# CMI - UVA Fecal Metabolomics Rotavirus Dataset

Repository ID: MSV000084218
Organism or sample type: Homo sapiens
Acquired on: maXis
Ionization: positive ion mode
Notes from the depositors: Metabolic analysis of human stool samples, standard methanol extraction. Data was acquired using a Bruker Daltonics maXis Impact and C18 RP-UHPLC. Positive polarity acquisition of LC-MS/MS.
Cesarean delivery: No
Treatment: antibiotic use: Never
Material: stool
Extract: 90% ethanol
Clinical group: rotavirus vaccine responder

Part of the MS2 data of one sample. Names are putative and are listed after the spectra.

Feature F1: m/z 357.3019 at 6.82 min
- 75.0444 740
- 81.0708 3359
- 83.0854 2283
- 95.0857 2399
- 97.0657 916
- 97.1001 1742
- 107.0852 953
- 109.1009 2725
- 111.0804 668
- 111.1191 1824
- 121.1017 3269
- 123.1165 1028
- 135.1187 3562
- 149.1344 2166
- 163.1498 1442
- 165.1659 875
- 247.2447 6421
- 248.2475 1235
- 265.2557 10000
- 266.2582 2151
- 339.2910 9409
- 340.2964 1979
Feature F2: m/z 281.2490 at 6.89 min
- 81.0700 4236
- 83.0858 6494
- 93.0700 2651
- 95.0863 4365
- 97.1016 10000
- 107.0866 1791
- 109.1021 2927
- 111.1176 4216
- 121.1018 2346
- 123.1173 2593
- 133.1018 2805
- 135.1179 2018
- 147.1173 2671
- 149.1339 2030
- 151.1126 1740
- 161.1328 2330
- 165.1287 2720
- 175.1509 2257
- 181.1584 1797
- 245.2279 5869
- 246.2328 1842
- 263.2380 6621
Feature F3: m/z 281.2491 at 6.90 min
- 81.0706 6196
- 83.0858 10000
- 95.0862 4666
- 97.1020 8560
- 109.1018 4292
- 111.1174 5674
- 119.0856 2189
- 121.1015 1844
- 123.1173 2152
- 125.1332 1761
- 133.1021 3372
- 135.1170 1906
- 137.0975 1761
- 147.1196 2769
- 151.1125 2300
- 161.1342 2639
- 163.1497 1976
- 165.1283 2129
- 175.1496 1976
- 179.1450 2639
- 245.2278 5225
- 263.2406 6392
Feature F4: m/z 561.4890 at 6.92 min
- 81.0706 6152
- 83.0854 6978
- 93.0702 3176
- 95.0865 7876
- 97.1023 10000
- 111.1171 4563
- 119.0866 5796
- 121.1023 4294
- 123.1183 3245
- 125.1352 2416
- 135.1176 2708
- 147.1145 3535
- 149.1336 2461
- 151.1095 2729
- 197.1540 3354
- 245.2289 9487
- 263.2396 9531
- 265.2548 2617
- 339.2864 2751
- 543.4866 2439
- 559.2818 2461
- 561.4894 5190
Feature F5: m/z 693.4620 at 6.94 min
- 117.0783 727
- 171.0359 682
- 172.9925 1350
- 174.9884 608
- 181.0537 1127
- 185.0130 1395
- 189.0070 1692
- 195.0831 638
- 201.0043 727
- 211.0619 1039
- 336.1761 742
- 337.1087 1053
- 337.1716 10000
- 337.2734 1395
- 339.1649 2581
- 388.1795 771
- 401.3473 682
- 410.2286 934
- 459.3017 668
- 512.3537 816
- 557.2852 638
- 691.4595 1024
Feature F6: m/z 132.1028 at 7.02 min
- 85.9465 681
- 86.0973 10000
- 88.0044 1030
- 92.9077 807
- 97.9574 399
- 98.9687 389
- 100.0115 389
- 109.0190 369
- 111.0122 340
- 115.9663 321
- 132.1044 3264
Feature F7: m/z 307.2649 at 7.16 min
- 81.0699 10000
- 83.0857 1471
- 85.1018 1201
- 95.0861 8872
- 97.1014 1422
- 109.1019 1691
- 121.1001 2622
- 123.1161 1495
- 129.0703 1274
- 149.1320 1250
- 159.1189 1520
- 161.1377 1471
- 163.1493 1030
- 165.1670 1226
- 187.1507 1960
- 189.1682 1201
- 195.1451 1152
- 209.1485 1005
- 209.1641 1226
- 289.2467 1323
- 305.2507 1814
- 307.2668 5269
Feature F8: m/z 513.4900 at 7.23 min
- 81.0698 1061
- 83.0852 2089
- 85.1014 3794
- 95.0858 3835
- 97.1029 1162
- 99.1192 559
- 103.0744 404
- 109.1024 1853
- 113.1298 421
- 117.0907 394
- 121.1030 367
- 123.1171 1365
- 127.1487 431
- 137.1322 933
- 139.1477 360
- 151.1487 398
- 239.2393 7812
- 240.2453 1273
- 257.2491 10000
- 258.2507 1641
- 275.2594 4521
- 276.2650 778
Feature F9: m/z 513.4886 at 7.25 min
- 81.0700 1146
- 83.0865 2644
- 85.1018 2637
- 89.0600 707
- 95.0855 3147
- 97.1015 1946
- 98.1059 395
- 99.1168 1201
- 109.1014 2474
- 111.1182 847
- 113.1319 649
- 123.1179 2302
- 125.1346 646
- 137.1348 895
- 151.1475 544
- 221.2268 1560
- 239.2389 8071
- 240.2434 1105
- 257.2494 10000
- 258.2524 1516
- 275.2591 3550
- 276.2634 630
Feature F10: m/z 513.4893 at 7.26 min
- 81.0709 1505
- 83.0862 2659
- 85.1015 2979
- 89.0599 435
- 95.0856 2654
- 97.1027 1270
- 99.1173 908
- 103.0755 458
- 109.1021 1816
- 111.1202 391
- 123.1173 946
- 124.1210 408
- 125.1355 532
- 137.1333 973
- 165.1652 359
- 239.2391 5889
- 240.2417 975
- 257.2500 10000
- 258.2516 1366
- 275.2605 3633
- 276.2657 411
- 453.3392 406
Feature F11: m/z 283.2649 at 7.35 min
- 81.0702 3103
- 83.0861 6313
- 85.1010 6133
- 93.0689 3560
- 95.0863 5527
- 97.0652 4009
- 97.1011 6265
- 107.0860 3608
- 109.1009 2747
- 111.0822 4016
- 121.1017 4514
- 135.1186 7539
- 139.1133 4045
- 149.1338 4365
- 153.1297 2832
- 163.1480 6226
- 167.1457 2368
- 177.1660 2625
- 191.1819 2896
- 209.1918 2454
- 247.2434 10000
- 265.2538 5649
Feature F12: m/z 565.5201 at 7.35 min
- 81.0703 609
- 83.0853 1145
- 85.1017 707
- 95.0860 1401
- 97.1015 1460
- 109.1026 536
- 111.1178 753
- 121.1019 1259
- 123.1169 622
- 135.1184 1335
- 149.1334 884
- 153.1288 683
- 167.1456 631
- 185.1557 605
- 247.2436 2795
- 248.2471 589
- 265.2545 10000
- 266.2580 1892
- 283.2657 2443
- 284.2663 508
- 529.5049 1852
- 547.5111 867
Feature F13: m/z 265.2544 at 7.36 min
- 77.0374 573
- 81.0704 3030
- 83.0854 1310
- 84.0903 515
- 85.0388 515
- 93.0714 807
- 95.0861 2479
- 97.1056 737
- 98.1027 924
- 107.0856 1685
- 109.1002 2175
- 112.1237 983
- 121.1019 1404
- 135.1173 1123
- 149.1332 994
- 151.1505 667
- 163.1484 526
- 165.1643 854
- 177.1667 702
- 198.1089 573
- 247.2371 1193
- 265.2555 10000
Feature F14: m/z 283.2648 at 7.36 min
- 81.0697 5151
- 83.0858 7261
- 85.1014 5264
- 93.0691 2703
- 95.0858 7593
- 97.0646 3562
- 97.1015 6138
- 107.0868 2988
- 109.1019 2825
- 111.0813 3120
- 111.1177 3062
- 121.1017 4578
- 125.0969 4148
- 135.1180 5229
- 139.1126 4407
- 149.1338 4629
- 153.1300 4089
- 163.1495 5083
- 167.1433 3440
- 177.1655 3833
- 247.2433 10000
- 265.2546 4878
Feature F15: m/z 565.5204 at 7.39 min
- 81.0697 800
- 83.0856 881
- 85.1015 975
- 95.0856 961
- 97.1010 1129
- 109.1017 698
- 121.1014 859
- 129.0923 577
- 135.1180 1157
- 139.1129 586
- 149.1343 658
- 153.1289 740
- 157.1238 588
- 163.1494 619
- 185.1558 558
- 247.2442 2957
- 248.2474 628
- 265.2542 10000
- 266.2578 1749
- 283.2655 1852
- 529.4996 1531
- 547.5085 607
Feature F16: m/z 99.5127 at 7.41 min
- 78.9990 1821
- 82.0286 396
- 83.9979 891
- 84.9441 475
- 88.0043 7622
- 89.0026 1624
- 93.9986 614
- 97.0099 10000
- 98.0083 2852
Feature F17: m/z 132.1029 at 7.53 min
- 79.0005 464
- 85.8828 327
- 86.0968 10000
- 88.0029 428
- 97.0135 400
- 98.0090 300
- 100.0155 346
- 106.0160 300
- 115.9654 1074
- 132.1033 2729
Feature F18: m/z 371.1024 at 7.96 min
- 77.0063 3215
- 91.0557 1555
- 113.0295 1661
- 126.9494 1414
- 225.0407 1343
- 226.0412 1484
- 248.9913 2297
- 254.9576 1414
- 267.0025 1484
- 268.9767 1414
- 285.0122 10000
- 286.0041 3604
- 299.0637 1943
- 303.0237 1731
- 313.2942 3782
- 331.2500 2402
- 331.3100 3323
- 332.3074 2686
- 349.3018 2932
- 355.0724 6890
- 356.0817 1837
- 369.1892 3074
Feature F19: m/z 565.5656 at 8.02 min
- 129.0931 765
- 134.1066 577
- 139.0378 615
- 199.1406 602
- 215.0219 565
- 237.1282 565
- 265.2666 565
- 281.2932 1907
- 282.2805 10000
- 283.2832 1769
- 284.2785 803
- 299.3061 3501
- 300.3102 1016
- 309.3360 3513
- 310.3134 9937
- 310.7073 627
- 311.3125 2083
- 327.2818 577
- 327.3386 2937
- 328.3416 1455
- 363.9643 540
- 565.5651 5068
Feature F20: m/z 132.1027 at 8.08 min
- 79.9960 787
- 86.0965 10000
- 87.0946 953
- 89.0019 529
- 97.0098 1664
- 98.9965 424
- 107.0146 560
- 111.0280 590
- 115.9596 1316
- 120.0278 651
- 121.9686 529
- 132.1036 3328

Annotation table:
F1 (357.3019): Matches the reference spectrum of MG 18:1: C21H40O4, ion [M+H]+. The chain is known only by its carbons and double bonds. Belongs to monoacylglycerol.
Peaks: 75.0444 = C3H7O2+; 81.0708 = C6H9+; 83.0854 = C6H11+; 95.0857 = C7H11+; 97.0657 = C6H9O+; 107.0852 = C8H11+; 109.1009 = C8H13+; 111.0804 = C7H11O+; 121.1017 = C9H13+; 163.1498 = C12H19+; 247.2447 = C18H31+; 339.2910 = C21H39O3+ loss of H2O
F2 (281.2490): Ion C18H33O2+, likely [M+H]+ of C18H32O2; structure open. Likely class: Fatty Acyls.
Peaks: 81.0700 = C6H9+; 83.0858 = C6H11+; 93.0700 = C7H9+; 95.0863 = C7H11+; 97.1016 = C7H13+; 107.0866 = C8H11+; 109.1021 = C8H13+; 111.1176 = C8H15+; 121.1018 = C9H13+; 123.1173 = C9H15+; 133.1018 = C10H13+; 135.1179 = C10H15+; 147.1173 = C11H15+; 149.1339 = C11H17+; 151.1126 = C10H15O+; 165.1287 = C11H17O+; 245.2279 = C18H29+ loss of 2 H2O; 263.2380 = C18H31O+ loss of H2O
F3 (281.2491): Ion C18H33O2+, likely [M+H]+ of C18H32O2; structure open. Likely class: Fatty Acyls.
Peaks: 81.0706 = C6H9+; 83.0858 = C6H11+; 95.0862 = C7H11+; 97.1020 = C7H13+; 109.1018 = C8H13+; 111.1174 = C8H15+; 119.0856 = C9H11+; 121.1015 = C9H13+; 123.1173 = C9H15+; 125.1332 = C9H17+; 133.1021 = C10H13+; 135.1170 = C10H15+; 137.0975 = C9H13O+; 151.1125 = C10H15O+; 163.1497 = C12H19+; 165.1283 = C11H17O+; 179.1450 = C12H19O+; 245.2278 = C18H29+ loss of 2 H2O
F4 (561.4890): Ion formula C36H65O4+; adduct and structure open. Likely class: Fatty Acyls.
Peaks: 81.0706 = C6H9+; 83.0854 = C6H11+; 93.0702 = C7H9+; 95.0865 = C7H11+; 97.1023 = C7H13+; 111.1171 = C8H15+; 119.0866 = C9H11+; 121.1023 = C9H13+; 123.1183 = C9H15+; 135.1176 = C10H15+; 149.1336 = C11H17+; 197.1540 = C12H21O2+; 245.2289 = C18H29+; 263.2396 = C18H31O+; 265.2548 = C18H33O+; 561.4894 = C36H65O4+ (precursor)
F5 (693.4620): No annotation.
F6 (132.1028): Ion C6H14NO2+, likely [M+H]+ of C6H13NO2; structure open. Likely class: Carboxylic acids and derivatives. Estimated probability 0.93.
Possible structures for C6H13NO2 [M+H]+ (probability): Isoleucine, CCC(C)C(N)C(=O)O 7%; Leucine, CC(C)CC(N)C(=O)O 6%; not listed 87%
Peaks: 86.0973 = C5H12N+ loss of CH2O2
F7 (307.2649): Ion formula C20H35O2+; adduct and structure open. Estimated probability 1.00.
Peaks: 81.0699 = C6H9+; 83.0857 = C6H11+; 85.1018 = C6H13+; 95.0861 = C7H11+; 97.1014 = C7H13+; 109.1019 = C8H13+; 129.0703 = C10H9+; 163.1493 = C12H19+; 307.2668 = C20H35O2+ (precursor)
F8 (513.4900): Ion formula C32H65O4+; adduct and structure open. Likely class: Fatty Acyls.
Peaks: 81.0698 = C6H9+; 83.0852 = C6H11+; 85.1014 = C6H13+; 95.0858 = C7H11+; 109.1024 = C8H13+; 123.1171 = C9H15+; 127.1487 = C9H19+; 239.2393 = C16H31O+; 257.2491 = C16H33O2+; 275.2594 = C16H35O3+
F9 (513.4886): Ion formula C32H65O4+; adduct and structure open. Likely class: Fatty Acyls. Estimated probability 1.00.
Peaks: 81.0700 = C6H9+; 83.0865 = C6H11+; 85.1018 = C6H13+; 95.0855 = C7H11+; 97.1015 = C7H13+; 99.1168 = C7H15+; 109.1014 = C8H13+; 111.1182 = C8H15+; 123.1179 = C9H15+; 221.2268 = C16H29+; 239.2389 = C16H31O+; 257.2494 = C16H33O2+; 275.2591 = C16H35O3+
F10 (513.4893): Ion formula C32H65O4+; adduct and structure open. Likely class: Fatty Acyls.
Peaks: 81.0709 = C6H9+; 83.0862 = C6H11+; 85.1015 = C6H13+; 95.0856 = C7H11+; 97.1027 = C7H13+; 99.1173 = C7H15+; 103.0755 = C5H11O2+; 109.1021 = C8H13+; 123.1173 = C9H15+; 137.1333 = C10H17+; 239.2391 = C16H31O+; 257.2500 = C16H33O2+; 275.2605 = C16H35O3+
F11 (283.2649): Ion formula C18H35O2+; adduct and structure open.
Peaks: 81.0702 = C6H9+; 83.0861 = C6H11+; 85.1010 = C6H13+; 95.0863 = C7H11+; 97.0652 = C6H9O+; 97.1011 = C7H13+; 107.0860 = C8H11+; 109.1009 = C8H13+; 121.1017 = C9H13+; 135.1186 = C10H15+; 139.1133 = C9H15O+; 149.1338 = C11H17+; 209.1918 = C14H25O+ loss of C4H10O; 247.2434 = C18H31+ loss of 2 H2O; 265.2538 = C18H33O+ loss of H2O
F12 (565.5201): Ion formula C36H69O4+; adduct and structure open. Likely class: Fatty Acyls. Estimated probability 1.00.
Peaks: 81.0703 = C6H9+; 83.0853 = C6H11+; 85.1017 = C6H13+; 95.0860 = C7H11+; 97.1015 = C7H13+; 109.1026 = C8H13+; 111.1178 = C8H15+; 121.1019 = C9H13+; 123.1169 = C9H15+; 135.1184 = C10H15+; 149.1334 = C11H17+; 153.1288 = C10H17O+; 185.1557 = C11H21O2+; 247.2436 = C18H31+; 265.2545 = C18H33O+; 283.2657 = C18H35O2+; 547.5111 = C36H67O3+ loss of H2O
F13 (265.2544): Ion formula C18H33O+; adduct and structure open. Estimated probability 1.00.
Peaks: 81.0704 = C6H9+; 83.0854 = C6H11+; 93.0714 = C7H9+; 95.0861 = C7H11+; 107.0856 = C8H11+; 121.1019 = C9H13+; 135.1173 = C10H15+; 149.1332 = C11H17+; 163.1484 = C12H19+; 165.1643 = C12H21+; 265.2555 = C18H33O+ (precursor)
F14 (283.2648): Ion formula C18H35O2+; adduct and structure open.
Peaks: 81.0697 = C6H9+; 83.0858 = C6H11+; 85.1014 = C6H13+; 95.0858 = C7H11+; 97.0646 = C6H9O+; 97.1015 = C7H13+; 107.0868 = C8H11+; 109.1019 = C8H13+; 111.0813 = C7H11O+; 111.1177 = C8H15+; 121.1017 = C9H13+; 125.0969 = C8H13O+; 135.1180 = C10H15+; 139.1126 = C9H15O+; 149.1338 = C11H17+; 167.1433 = C11H19O+; 247.2433 = C18H31+ loss of 2 H2O; 265.2546 = C18H33O+ loss of H2O
F15 (565.5204): Ion formula C36H69O4+; adduct and structure open. Likely class: Fatty Acyls.
Peaks: 81.0697 = C6H9+; 83.0856 = C6H11+; 85.1015 = C6H13+; 95.0856 = C7H11+; 97.1010 = C7H13+; 109.1017 = C8H13+; 121.1014 = C9H13+; 129.0923 = C7H13O2+; 135.1180 = C10H15+; 139.1129 = C9H15O+; 149.1343 = C11H17+; 153.1289 = C10H17O+; 157.1238 = C9H17O2+; 163.1494 = C12H19+; 247.2442 = C18H31+; 265.2542 = C18H33O+; 283.2655 = C18H35O2+; 529.4996 = C36H65O2+ loss of 2 H2O
F16 (99.5127): Unknown.
F17 (132.1029): Ion C6H14NO2+, likely [M+H]+ of C6H13NO2; structure open. Likely class: Carboxylic acids and derivatives.
Possible structures for C6H13NO2 [M+H]+ (probability): Leucine, CC(C)CC(N)C(=O)O 13%; Isoleucine, CCC(C)C(N)C(=O)O 6%; Norleucine, CCCCC(N)C(=O)O 4%; not listed 77%
Peaks: 86.0968 = C5H12N+ loss of CH2O2; 132.1033 = C6H14NO2+ (precursor)
F18 (371.1024): Unassigned.
F19 (565.5656): No confident match or formula.
F20 (132.1027): Ion C6H14NO2+, likely [M+H]+ of C6H13NO2; structure open. Likely class: Carboxylic acids and derivatives. Estimated probability 0.93.
Possible structures for C6H13NO2 [M+H]+ (probability): Leucine, CC(C)CC(N)C(=O)O 49%; Isoleucine, CCC(C)C(N)C(=O)O 7%; not listed 44%
Peaks: 86.0965 = C5H12N+ loss of CH2O2; 132.1036 = C6H14NO2+ (precursor)
